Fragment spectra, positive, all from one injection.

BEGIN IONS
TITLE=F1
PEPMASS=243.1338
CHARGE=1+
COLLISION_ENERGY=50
197.1284 999 C10H17N2O2+
98.0599 740 C5H8NO+
86.0963 710 C5H12N+
243.1340 496 precursor
151.1230 410 C9H15N2+
98.0963 366 C6H12N+
84.0443 358 C4H6NO+
70.0650 327 C4H8N+
83.0602 213 C4H7N2+
84.0806 191 C5H10N+
END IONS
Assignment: The ion is C11H19N2O4+. May be an in-source fragment. Retention 492 s.

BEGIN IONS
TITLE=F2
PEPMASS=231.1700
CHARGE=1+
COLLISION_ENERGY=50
72.0807 999 C4H10N+
86.0963 832 C5H12N+
55.0541 150 C4H7+
69.0698 88 C5H9+
214.1270 34
END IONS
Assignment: Ion C11H23N2O3+, likely [M+H]+ of C11H22N2O3; structure open. Class: Carboxylic acids and derivatives. Retention 491 s.

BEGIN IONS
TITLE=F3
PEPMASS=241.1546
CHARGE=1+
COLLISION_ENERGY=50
72.0806 999 C4H10N+
86.0963 666 C5H12N+
70.0651 437 C4H8N+
241.1536 238 precursor
189.9093 200
236.8408 169
END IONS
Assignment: The ion is C12H21N2O3+. Retention 493 s.

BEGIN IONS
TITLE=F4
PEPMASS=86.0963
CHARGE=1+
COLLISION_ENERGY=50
86.0963 999 precursor
44.0494 776 C2H6N+
69.0697 264 C5H9+
43.0541 225 C3H7+
41.0385 186 C3H5+
57.0573 51
42.0337 44 C2H4N+
69.0333 44
58.0651 28
END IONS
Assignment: The ion is C5H12N+. May be an in-source fragment. Retention 494 s.

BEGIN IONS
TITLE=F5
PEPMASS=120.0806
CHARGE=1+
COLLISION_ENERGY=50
120.0807 999 precursor
103.0541 492 C8H7+
93.0699 91 C7H9+
74.0599 88
56.0493 86 C3H6N+
91.0542 67 C7H7+
77.0386 21 C6H5+
67.0498 20
42.0337 19
90.9948 18
END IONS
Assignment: The ion is C8H10N+. May be an in-source fragment. Retention 498 s.

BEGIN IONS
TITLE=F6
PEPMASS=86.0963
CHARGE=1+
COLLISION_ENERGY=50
86.0963 999 precursor
44.0494 899 C2H6N+
69.0697 277 C5H9+
41.0385 240 C3H5+
43.0542 227 C3H7+
57.0571 54
42.0337 46 C2H4N+
69.0334 36
58.0650 29
END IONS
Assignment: The ion is C5H12N+. May be an in-source fragment. Retention 489 s.

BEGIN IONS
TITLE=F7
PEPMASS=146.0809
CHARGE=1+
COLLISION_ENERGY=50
57.0334 999 C3H5O+
146.0811 876 precursor
56.0494 364 C3H6N+
86.0598 129 C4H8NO+
43.0178 115 C2H3O+
42.0338 101 C2H4N+
72.0445 92 C3H6NO+
98.0600 87 C5H8NO+
69.0335 76 C4H5O+
128.0709 67 C6H10NO2+
END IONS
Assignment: The ion is C6H12NO3+. Retention 491 s.

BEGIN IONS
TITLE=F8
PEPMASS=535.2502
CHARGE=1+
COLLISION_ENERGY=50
86.0599 999 C4H8NO+
143.0814 463 C6H11N2O2+
171.0759 429 C7H11N2O3+
120.0808 315 C8H10N+
242.1132 243 C10H16N3O4+
68.0494 203 C4H6N+
331.1628 203
101.0712 96 C4H9N2O+
177.1021 81 C10H13N2O+
129.0653 67 C5H9N2O2+
END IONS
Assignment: Ion C24H35N6O8+, likely [M+H]+ of C24H34N6O8; structure open. Class: Carboxylic acids and derivatives. Retention 491 s.
Chance of each structure for C24H34N6O8 [M+H]+: CC(NC(=O)C(C)NC(=O)CNC(=O)C1CC(O)CN1C(=O)C(Cc1ccccc1)NC(=O)CN)C(=O)O (in silico) 0.19 | not listed 0.81

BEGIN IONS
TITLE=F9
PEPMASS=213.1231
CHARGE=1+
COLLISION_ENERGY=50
70.0650 999 C4H8N+
116.0704 112 C5H10NO2+
139.0864 102 C7H11N2O+
84.0443 82 C4H6NO+
213.1233 68 precursor
149.0710 64 C8H9N2O+
58.0649 50 C3H8N+
121.0760 43 C7H9N2+
167.0812 42 C8H11N2O2+
130.0497 40
END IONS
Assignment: The ion is C10H17N2O3+. Class: Carboxylic acids and derivatives. Retention 491 s.

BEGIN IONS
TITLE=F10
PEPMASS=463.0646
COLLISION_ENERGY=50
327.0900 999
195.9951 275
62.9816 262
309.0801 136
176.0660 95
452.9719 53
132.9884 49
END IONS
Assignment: Not annotated. Retention 498 s.

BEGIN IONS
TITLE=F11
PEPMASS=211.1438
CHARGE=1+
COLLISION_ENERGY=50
98.0599 999 C5H8NO+
70.0650 597 C4H8N+
126.0550 99 C6H8NO2+
111.0550 94 C5H7N2O+
183.1127 47 C9H15N2O2+
137.1076 46 C8H13N2+
72.0808 43 C4H10N+
84.0443 39
END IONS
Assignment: The ion is C11H19N2O2+. Class: Carboxylic acids and derivatives. Retention 490 s.

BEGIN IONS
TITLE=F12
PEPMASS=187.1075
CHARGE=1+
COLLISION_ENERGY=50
70.0650 999 C4H8N+
187.1076 32 precursor
END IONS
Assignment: Ion C8H15N2O3+, likely [M+H]+ of C8H14N2O3; structure open. Retention 490 s.
Chance of each structure for C8H14N2O3 [M+H]+: Alanyl-proline, CC(N)C(=O)N1CCCC1C(=O)O 0.37 | not listed 0.63

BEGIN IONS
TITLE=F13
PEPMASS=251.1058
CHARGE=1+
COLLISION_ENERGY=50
56.0494 999 C3H6N+
104.0528 644 C4H10NS+
61.0106 633 C2H5S+
74.0600 323 C3H8NO+
110.0712 176
102.0548 83 C4H8NO2+
120.0655 56 C4H10NO3+
150.0590 39
178.1345 39
86.0964 36
END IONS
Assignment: The ion is C9H19N2O4S+. Retention 489 s.

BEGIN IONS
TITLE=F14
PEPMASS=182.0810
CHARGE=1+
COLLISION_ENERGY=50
136.0755 999 C8H10NO+
123.0439 577 C7H7O2+
91.0541 545 C7H7+
119.0491 433 C8H7O+
95.0491 253 C6H7O+
147.0444 194 C9H7O2+
165.0545 188 C9H9O3+
109.0763 82
95.0604 57
END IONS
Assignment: Tyrosine, C9H11NO3, [M+H]+, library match (level 2). SMILES NC(Cc1ccc(O)cc1)C(=O)O. Compound class: Carboxylic acids and derivatives. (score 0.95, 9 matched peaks). Retention 492 s.

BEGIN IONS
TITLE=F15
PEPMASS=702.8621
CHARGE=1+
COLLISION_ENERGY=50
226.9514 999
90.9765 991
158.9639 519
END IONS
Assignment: No confident match or formula. Retention 496 s.

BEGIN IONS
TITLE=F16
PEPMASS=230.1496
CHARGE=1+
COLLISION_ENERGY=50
213.1229 999 C10H17N2O3+
169.0966 821 C8H13N2O2+
84.0806 741 C5H10N+
70.0650 701 C4H8N+
141.0654 559 C6H9N2O2+
85.0395 559 C3H5N2O+
230.1500 434 precursor
139.0865 413 C7H11N2O+
112.0758 358 C6H10NO+
195.1130 350 C10H15N2O2+
END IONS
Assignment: Ion C10H20N3O3+, likely [M+H]+ of C10H19N3O3; structure open. Retention 498 s.
Chance of each structure for C10H19N3O3 [M+H]+: CC(O)C1NC(=O)C(CCCCN)NC1=O (in silico) 0.13 | not listed 0.87

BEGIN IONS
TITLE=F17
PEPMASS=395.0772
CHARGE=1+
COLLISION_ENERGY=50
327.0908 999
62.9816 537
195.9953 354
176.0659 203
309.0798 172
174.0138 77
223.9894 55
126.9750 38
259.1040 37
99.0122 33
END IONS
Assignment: Not annotated. Retention 497 s.

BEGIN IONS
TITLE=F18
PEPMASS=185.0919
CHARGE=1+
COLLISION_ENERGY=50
72.0808 999 C4H10N+
70.0652 588 C4H8N+
86.0966 434 C5H12N+
62.9817 393
185.0913 392 precursor
157.0977 319 C7H13N2O2+
90.9382 289
115.0449 286
159.8606 248
118.0276 237 C7H4NO+
END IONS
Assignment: The ion is C8H13N2O3+. Retention 492 s.
Chance of each structure for C8H12N2O3 [M+H]+: barbital, CCC1(CC)C(=O)NC(=O)NC1=O 0.15 | O=C1NC(CO)C(=O)N2CCCC12 0.07 | not listed 0.78

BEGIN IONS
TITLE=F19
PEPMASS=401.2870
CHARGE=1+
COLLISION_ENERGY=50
86.0964 999 C5H12N+
70.0650 858 C4H8N+
288.2030 678 C12H26N5O3+
175.1190 336 C6H15N4O2+
401.2858 329 precursor
253.1651 272 C12H21N4O2+
271.1776 209
112.0872 176 C5H10N3+
115.0866 122 C5H11N2O+
84.0806 91 C5H10N+
END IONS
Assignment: isoleucylleucylarginine, CCC(C)C(N)C(=O)NC(CC(C)C)C(=O)NC(CCCN=C(N)N)C(=O)O or a close isomer (C18H36N6O4, [M+H]+). Class: Polypeptides. Retention 489 s.

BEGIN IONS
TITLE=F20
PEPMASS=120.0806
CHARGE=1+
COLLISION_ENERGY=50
120.0807 999 precursor
103.0541 466 C8H7+
74.0599 150
56.0494 135 C3H6N+
93.0699 91 C7H9+
91.0542 50 C7H7+
77.0384 32 C6H5+
102.0549 24
42.0337 18
105.0449 16
END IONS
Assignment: The ion is C8H10N+. May be an in-source fragment. Retention 490 s.

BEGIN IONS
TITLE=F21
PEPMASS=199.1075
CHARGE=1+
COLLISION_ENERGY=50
70.0650 999 C4H8N+
86.0964 897 C5H12N+
171.1126 711 C8H15N2O2+
72.0807 467 C4H10N+
199.1077 398 precursor
56.0496 203 C3H6N+
69.0699 185 C5H9+
102.0549 131 C4H8NO2+
58.0652 117 C3H8N+
84.0441 80 C4H6NO+
END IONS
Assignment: The ion is C9H15N2O3+. Class: Carboxylic acids and derivatives. Retention 490 s.

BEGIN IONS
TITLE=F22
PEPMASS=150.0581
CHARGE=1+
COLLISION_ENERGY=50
56.0494 999 C3H6N+
61.0105 649 C2H5S+
104.0528 340 C4H10NS+
133.0315 214 C5H9O2S+
87.0262 96 C4H7S+
102.0543 76 C4H8NO2+
74.0238 71 C2H4NO2+
74.0601 44 C3H8NO+
END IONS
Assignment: Putatively Methionine (C5H11NO2S, [M+H]+): CSCCC(N)C(=O)O. Retention 489 s.

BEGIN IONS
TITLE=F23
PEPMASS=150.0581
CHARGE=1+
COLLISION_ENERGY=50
56.0494 999 C3H6N+
61.0106 653 C2H5S+
104.0528 389 C4H10NS+
133.0320 226 C5H9O2S+
102.0549 150 C4H8NO2+
74.0237 92 C2H4NO2+
87.0264 92 C4H7S+
END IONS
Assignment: Putatively Methionine (C5H11NO2S, [M+H]+): CSCCC(N)C(=O)O. (Organic acids and derivatives > Carboxylic acids and derivatives). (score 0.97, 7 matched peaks). Retention 494 s.

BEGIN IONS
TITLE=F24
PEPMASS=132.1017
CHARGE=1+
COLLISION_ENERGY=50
86.0963 999 C5H12N+
44.0494 117 C2H6N+
57.0334 55
69.0699 50 C5H9+
END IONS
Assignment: Formula C6H13NO2, ion [M+H]+. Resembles Leucine (CC(C)CC(N)C(=O)O) but not peak for peak; possibly an isomer. Could also be Norleucine (CCCCC(N)C(=O)O). Retention 494 s.

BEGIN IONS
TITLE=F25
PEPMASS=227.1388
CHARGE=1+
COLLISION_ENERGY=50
70.0650 999 C4H8N+
58.0650 607 C3H8N+
72.0808 320 C4H10N+
86.0964 266 C5H12N+
84.0443 259 C4H6NO+
181.1335 195 C10H17N2O+
227.1394 187 precursor
68.0494 182 C4H6N+
153.1388 163 C9H17N2+
199.0871 152
END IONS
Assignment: Ion C11H19N2O3+, likely [M+H]+ of C11H18N2O3; structure open. Class: Carboxylic acids and derivatives. Retention 489 s.
Chance of each structure for C11H18N2O3 [M+H]+: cyclo(L-Leu-L-4-Hyp), CC(C)CC1NC(=O)C2CC(O)CN2C1=O 0.12 | CC(C)CC1NC(=O)C2C(O)CCN2C1=O 0.10 | CCC(C)C1NC(=O)C2C(O)CCN2C1=O 0.07 | CCC(C)C1NC(=O)C2CCC(O)N2C1=O 0.04 | Staphyloamide A, CCC(C)C1NC(=O)C2(O)CCCN2C1=O 0.04 | not listed 0.63

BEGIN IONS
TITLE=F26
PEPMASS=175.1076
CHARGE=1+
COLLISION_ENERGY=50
72.0807 999 C4H10N+
112.0759 567 C6H10NO+
84.0808 407 C5H10N+
161.8708 149
END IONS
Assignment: Ion C7H15N2O3+, likely [M+H]+ of C7H14N2O3; structure open. Class: Carboxylic acids and derivatives. Retention 493 s.

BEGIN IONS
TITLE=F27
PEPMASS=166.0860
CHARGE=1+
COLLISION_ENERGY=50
120.0807 999 C8H10N+
103.0541 149 C8H7+
74.0236 117
56.0494 71
END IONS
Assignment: Putatively Phenylalanine (C9H11NO2, [M+H]+): NC(Cc1ccccc1)C(=O)O. Retention 491 s.

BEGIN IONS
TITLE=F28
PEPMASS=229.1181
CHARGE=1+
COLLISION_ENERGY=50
70.0650 999 C4H8N+
END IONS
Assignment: Ion C10H17N2O4+, likely [M+H]+ of C10H16N2O4; structure open. Class: Carboxylic acids and derivatives. Retention 492 s.

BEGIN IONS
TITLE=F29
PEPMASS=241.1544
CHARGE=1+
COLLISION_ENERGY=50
72.0807 999 C4H10N+
84.0443 972 C4H6NO+
86.0964 533 C5H12N+
70.0650 420 C4H8N+
241.1547 293 precursor
130.0495 205 C5H8NO3+
55.0541 185 C4H7+
82.0652 147 C5H8N+
69.0699 95 C5H9+
56.0496 73 C3H6N+
END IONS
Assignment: The ion is C12H21N2O3+. Class: Carboxylic acids and derivatives. Retention 489 s.

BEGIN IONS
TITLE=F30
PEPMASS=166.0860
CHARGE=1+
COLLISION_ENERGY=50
120.0806 999 C8H10N+
103.0542 133 C8H7+
107.0493 34 C7H7O+
END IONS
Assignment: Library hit: Phenylalanine; C9H11NO2; [M+H]+; NC(Cc1ccccc1)C(=O)O. Belongs to Carboxylic acids and derivatives. Retention 496 s.

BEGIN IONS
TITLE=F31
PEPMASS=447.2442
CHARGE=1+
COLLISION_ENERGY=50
72.0807 999 C4H10N+
86.0963 877 C5H12N+
173.1286 255 C8H17N2O2+
197.1291 161 C10H17N2O2+
142.1226 115 C8H16NO+
201.1241 104
233.1126 99 C9H17N2O5+
164.9203 96
69.0702 92 C5H9+
55.0543 91 C4H7+
END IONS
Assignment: Ion C19H35N4O8+, likely [M+H]+ of C19H34N4O8; structure open. Class: Polypeptides. Retention 492 s.
Chance of each structure for C19H34N4O8 [M+H]+: CCC(C)C(N)C(=O)NC(C(=O)NC(C(=O)NC(CC(=O)O)C(=O)O)C(C)C)C(C)O (in silico) 0.14 | not listed 0.86

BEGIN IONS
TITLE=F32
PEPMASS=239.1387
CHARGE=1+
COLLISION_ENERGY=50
98.0600 999 C5H8NO+
70.0651 382 C4H8N+
126.0550 193 C6H8NO2+
211.1451 106
239.1402 89 precursor
150.0799 55
195.0878 46
END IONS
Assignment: The ion is C12H19N2O3+. Retention 490 s.
Chance of each structure for C12H18N2O3 [M+H]+: O=C1CCCN1CC(=O)N1CC(O)(C2CC2)C1 0.14 | not listed 0.86

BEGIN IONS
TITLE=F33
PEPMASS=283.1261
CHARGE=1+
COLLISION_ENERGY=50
283.1268 999 precursor
170.0430 970 C5H9NNaO4+
152.0315 519 C5H7NNaO3+
170.8503 370
END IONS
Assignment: The ion is C11H20N2NaO5+. Class: Carboxylic acids and derivatives. Retention 493 s.

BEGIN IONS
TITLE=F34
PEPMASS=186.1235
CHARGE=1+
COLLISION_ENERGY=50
85.0396 999 C3H5N2O+
169.0971 781 C8H13N2O2+
113.0345 405 C4H5N2O2+
84.0806 249 C5H10N+
141.1022 127 C7H13N2O+
186.1232 103 precursor
112.0756 97 C6H10NO+
138.1429 46
END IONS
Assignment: The ion is C8H16N3O2+. Retention 497 s.
Chance of each structure for C8H15N3O2 [M+H]+: NCCCCC1NC(=O)CNC1=O 0.34 | not listed 0.66

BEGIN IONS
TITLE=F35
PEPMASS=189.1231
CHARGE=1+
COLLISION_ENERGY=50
72.0806 999 C4H10N+
86.0963 953 C5H12N+
44.0494 581 C2H6N+
55.0539 134 C4H7+
62.0638 130
END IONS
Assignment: Ion C8H17N2O3+, likely [M+H]+ of C8H16N2O3; structure open. Retention 497 s.

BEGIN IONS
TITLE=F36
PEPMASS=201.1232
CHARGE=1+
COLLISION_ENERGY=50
86.0963 999 C5H12N+
72.0807 546 C4H10N+
84.0443 375 C4H6NO+
56.0494 343 C3H6N+
60.0443 215 C2H6NO+
74.0600 204 C3H8NO+
58.0652 166 C3H8N+
116.0341 150 C4H6NO3+
70.0288 129 C3H4NO+
155.1177 128 C8H15N2O+
END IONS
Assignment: The ion is C9H17N2O3+. Retention 490 s.

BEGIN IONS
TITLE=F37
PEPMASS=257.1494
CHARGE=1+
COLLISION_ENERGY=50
98.0600 999 C5H8NO+
98.0963 704 C6H12N+
70.0650 488 C4H8N+
80.9479 317
126.0553 195 C6H8NO2+
82.9448 85
211.1462 46
181.0715 40
59.0753 37
END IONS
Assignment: The ion is C12H21N2O4+. Class: Carboxylic acids and derivatives. Retention 493 s.
Chance of each structure for C12H20N2O4 [M+H]+: CCC(C)C(NC(=O)C1CCCN1C=O)C(=O)O (in silico) 0.06 | CC(C)CC(NC(=O)C1CCCN1C=O)C(=O)O (in silico) 0.04 | not listed 0.90

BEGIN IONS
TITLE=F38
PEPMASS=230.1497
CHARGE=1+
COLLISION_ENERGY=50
70.0650 999 C4H8N+
213.1233 875 C10H17N2O3+
169.0971 675 C8H13N2O2+
84.0807 537 C5H10N+
71.0683 536
85.0395 450 C3H5N2O+
141.0661 447 C6H9N2O2+
139.0865 399 C7H11N2O+
195.1127 320 C10H15N2O2+
230.1503 261 precursor
END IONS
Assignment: Ion C10H20N3O3+, likely [M+H]+ of C10H19N3O3; structure open. Retention 490 s.
Chance of each structure for C10H19N3O3 [M+H]+: CC(O)C1NC(=O)C(CCCCN)NC1=O (in silico) 0.13 | not listed 0.87

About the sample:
Source: Escherichia coli
Mass spectrometer: Thermo Orbitrap Exploris 240
Sample metadata: time: 2 h; material: culture supernatant; dose: 4x MIC; strain: clinical isolate
Study: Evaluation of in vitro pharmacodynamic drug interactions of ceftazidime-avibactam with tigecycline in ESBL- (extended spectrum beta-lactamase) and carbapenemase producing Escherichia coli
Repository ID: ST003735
